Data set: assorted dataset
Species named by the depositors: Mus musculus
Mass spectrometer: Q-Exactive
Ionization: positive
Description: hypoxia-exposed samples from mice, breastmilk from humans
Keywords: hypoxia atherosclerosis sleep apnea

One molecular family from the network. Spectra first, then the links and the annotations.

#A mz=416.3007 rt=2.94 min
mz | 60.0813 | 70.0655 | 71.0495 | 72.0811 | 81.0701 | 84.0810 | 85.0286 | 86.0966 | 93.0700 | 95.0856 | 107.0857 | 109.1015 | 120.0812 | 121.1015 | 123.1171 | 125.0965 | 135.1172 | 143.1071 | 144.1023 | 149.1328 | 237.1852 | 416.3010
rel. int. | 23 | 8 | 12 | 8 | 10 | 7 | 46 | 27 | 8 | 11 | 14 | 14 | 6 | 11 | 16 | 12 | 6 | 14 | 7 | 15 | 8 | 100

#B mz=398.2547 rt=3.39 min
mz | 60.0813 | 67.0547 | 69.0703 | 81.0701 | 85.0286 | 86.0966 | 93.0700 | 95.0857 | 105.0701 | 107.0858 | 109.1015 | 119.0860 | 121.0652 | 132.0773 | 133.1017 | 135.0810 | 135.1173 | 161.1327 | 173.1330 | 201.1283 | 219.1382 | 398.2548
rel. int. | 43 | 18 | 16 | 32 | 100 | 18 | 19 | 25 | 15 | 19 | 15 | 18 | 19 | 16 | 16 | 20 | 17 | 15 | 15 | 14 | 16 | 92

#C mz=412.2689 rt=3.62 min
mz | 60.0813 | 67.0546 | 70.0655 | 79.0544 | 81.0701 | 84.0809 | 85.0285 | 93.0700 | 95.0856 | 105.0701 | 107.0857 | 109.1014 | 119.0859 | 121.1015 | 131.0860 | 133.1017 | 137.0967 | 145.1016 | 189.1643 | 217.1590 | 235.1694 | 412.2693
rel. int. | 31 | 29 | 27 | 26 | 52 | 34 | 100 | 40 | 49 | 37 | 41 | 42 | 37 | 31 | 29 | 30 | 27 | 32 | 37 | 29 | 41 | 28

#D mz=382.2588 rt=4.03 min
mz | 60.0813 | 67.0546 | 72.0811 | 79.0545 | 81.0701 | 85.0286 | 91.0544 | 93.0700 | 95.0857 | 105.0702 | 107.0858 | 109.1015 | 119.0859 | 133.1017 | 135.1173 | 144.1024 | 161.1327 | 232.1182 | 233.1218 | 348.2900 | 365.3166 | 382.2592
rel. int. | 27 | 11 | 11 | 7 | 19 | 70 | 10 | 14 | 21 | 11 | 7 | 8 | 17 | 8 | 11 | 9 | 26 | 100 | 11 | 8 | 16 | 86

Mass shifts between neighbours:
C = B +CH2 (14.0142)
A = B +CH6 (18.0460)
B = D +O (15.9959)

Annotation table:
B: Fragments are those of a acylcarnitine. Mass fits CAR 14:3;O2, C21H35NO6, as [M+H]+. The places of the oxygens and of any double bond are not determined.
C: [M+H]+ of CAR 15:3;O2, C22H37NO6 (rule-based lipid annotation). Only the carbons, unsaturation and extra oxygens of the chain are known.
A: Fragments are those of a acylcarnitine. Mass fits CAR 15:1;O2, C22H41NO6, as [M+H]+.
D: acylcarnitine; CAR 14:3;O; C21H35NO5; [M+H]+. The places of the oxygens and of any double bond are not determined.
